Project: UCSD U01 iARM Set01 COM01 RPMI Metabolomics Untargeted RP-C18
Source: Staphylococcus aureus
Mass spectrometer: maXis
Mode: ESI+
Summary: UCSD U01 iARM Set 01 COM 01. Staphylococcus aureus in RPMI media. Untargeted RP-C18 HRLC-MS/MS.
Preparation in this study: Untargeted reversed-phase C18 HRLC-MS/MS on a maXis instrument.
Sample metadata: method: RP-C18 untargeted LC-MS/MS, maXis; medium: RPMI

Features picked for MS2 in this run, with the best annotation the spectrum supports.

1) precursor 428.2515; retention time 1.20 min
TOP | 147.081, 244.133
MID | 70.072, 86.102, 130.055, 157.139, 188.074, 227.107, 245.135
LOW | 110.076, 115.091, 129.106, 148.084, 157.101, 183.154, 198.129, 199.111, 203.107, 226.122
Ion C19H34N5O6+, likely [M+H]+ of C19H33N5O6; structure open. Likely class: Polypeptides. Estimated probability 0.97.
Ranked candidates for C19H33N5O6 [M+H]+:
CCC(C)C(NC(=O)C(C)N)C(=O)N1CCCC1C(=O)NC(CCC(N)=O)C(=O)O (in silico) (0.13)
CC(C)CC(NC(=O)C(C)N)C(=O)N1CCCC1C(=O)NC(CCC(N)=O)C(=O)O (in silico) (0.08)
something else (0.79)
Peak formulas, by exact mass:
147.081 C10H11O+
227.107 C15H15O2+

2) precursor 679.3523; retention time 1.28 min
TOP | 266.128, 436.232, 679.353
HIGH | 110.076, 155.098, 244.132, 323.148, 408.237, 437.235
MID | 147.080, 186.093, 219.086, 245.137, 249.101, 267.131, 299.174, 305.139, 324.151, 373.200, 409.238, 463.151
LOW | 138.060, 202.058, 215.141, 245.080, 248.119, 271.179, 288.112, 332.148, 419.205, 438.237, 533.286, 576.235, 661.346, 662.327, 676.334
Ion C29H47N10O9+, likely [M+H]+ of C29H46N10O9; structure open. Likely class: Polypeptides. Estimated probability 0.98.
Ranked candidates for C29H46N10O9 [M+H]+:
CC(C)CC(NC(=O)CNC(=O)C(CCC(N)=O)NC(=O)C(N)Cc1cnc[nH]1)C(=O)N1CCCC1C(=O)NC(CCC(N)=O)C(=O)O (0.46)
CCC(C)C(NC(=O)CNC(=O)C(CCC(N)=O)NC(=O)C(N)Cc1cnc[nH]1)C(=O)N1CCCC1C(=O)NC(CCC(N)=O)C(=O)O (in silico) (0.05)
something else (0.49)
Peak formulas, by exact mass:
147.080 C10H11O+
186.093 C12H12NO+
248.119 C16H14N3+
249.101 C16H13N2O+
266.128 C16H16N3O+
463.151 C20H23N4O9+
661.346 C29H45N10O8+ loss of H2O
679.353 C29H47N10O9+ precursor

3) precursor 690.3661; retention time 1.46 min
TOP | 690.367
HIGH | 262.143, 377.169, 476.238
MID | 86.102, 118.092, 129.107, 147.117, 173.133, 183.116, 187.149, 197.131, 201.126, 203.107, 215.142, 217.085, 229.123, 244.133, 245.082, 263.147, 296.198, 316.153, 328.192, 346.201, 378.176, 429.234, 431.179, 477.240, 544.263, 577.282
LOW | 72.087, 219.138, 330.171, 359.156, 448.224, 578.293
Ion C29H52N7O12+, likely [M+H]+ of C29H51N7O12; structure open. Estimated probability 0.95.
Peak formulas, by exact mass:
147.117 C11H15+
173.133 C13H17+
183.116 C14H15+
187.149 C14H19+
197.131 C15H17+
203.107 C13H15O2+
215.142 C15H19O+
219.138 C14H19O2+
229.123 C15H17O2+
431.179 C17H27N4O9+
448.224 C14H34N5O11+
476.238 C19H34N5O9+
690.367 C29H52N7O12+ precursor

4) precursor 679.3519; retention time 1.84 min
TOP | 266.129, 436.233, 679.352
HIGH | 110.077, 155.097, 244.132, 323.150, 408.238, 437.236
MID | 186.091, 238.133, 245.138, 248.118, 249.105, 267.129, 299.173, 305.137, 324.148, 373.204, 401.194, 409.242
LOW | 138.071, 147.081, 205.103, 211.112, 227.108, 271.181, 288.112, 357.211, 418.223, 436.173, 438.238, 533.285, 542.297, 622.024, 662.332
Ion C29H47N10O9+, likely [M+H]+ of C29H46N10O9; structure open. Likely class: Polypeptides. Estimated probability 0.97.
Ranked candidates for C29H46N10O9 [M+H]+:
CC(C)CC(NC(=O)CNC(=O)C(CCC(N)=O)NC(=O)C(N)Cc1cnc[nH]1)C(=O)N1CCCC1C(=O)NC(CCC(N)=O)C(=O)O (0.46)
CCC(C)C(NC(=O)CNC(=O)C(CCC(N)=O)NC(=O)C(N)Cc1cnc[nH]1)C(=O)N1CCCC1C(=O)NC(CCC(N)=O)C(=O)O (in silico) (0.05)
something else (0.49)
Peak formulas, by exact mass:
147.081 C10H11O+
186.091 C12H12NO+
238.133 C15H16N3+
248.118 C16H14N3+
266.129 C16H16N3O+
662.332 C29H44N9O9+ loss of NH3
679.352 C29H47N10O9+ precursor

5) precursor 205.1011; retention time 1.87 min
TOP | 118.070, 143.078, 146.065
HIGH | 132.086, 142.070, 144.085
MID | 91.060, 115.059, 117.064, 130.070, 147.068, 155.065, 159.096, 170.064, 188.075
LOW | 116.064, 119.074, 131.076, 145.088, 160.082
Formula only (level 4): ion C8H17N2O2S+; adduct uncertain.
Peak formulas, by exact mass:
118.070 C5H12NS+ loss of C3H5NO2
130.070 C6H12NS+ loss of C2H5NO2
132.086 C6H14NS+ loss of C2H3NO2
142.070 C7H12NS+ loss of CH5NO2
144.085 C7H14NS+ loss of CH3NO2
146.065 C6H12NOS+ loss of C2H5NO
155.065 C7H11N2S+ loss of CH6O2
159.096 C7H15N2S+ loss of CH2O2
170.064 C8H12NOS+ loss of H2O + NH3
188.075 C8H14NO2S+ loss of NH3

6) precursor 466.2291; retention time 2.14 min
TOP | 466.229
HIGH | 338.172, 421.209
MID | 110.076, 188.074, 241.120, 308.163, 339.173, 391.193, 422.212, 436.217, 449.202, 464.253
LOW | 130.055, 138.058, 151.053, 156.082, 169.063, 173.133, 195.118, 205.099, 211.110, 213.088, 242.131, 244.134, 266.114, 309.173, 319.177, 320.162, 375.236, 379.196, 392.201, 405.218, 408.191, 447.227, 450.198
Ion C19H33N5NaO7+, likely [M+Na]+ of C19H33N5O7; structure open. Estimated probability 0.95.
Peak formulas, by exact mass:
156.082 C11H10N+
173.133 C13H17+
195.118 C15H15+
320.162 C16H22N3O4+
375.236 C18H32N4NaO3+ loss of CHNO4
391.193 C17H28N4NaO5+ loss of C2H5NO2
421.209 C18H30N4NaO6+ loss of CH3NO
436.217 C18H31N5NaO6+ loss of CH2O
449.202 C19H30N4NaO7+ loss of NH3
450.198 C18H29N5NaO7+ loss of CH4
466.229 C19H33N5NaO7+ precursor

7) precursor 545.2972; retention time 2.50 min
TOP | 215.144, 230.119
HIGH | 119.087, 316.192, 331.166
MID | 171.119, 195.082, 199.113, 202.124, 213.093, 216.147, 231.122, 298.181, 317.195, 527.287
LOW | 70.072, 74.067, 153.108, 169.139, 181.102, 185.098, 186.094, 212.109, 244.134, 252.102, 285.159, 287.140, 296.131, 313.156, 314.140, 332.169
Ion C23H41N6O9+, likely [M+H]+ of C23H40N6O9; structure open. Likely class: Carboxylic acids and derivatives. Estimated probability 0.98.
Ranked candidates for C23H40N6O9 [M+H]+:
CC(C)C(NC(=O)C1CCCN1C(=O)C(NC(=O)C(CCC(N)=O)NC(=O)C(N)C(C)O)C(C)O)C(=O)O (in silico) (0.22)
something else (0.78)
Peak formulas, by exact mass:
171.119 C13H15+
199.113 C14H15O+
202.124 C13H16NO+
215.144 C15H19O+
230.119 C14H16NO2+
298.181 C19H24NO2+
316.192 C19H26NO3+
527.287 C23H39N6O8+ loss of H2O

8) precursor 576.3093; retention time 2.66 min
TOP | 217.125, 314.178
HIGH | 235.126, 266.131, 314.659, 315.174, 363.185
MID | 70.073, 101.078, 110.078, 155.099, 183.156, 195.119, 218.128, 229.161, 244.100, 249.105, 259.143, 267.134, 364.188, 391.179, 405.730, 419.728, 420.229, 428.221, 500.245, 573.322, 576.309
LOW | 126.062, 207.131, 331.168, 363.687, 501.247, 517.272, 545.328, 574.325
Unknown.

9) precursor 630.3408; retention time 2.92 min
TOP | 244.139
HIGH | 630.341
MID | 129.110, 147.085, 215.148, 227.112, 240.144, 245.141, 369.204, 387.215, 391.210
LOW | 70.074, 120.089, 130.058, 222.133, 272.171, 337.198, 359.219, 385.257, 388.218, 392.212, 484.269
Best formula C37H42F3N5O as [M+H]+; not identified further.
Peak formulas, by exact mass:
215.148 C7H18F3N4+
240.144 C8H17F3N5+
630.341 C37H43F3N5O+ precursor

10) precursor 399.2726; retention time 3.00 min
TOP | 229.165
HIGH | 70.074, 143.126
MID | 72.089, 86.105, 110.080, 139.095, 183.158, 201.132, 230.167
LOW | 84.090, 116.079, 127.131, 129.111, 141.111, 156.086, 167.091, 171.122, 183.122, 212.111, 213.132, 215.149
Unknown.

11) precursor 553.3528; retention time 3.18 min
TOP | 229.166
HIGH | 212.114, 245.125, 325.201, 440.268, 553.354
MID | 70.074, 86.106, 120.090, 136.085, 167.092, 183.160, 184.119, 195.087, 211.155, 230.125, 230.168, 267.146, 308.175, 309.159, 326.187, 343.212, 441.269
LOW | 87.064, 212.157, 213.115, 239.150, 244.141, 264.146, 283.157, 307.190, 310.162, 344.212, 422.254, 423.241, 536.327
Best formula C25H44N8O6 as [M+H]+; not identified further.
Peak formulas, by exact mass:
136.085 C7H10N3+
183.160 C9H19N4+
184.119 C7H14N5O+
211.155 C10H19N4O+
229.166 C10H21N4O2+
230.125 C8H16N5O3+
267.146 C12H19N4O3+
308.175 C14H22N5O3+
309.159 C14H21N4O4+
440.268 C24H34N5O3+
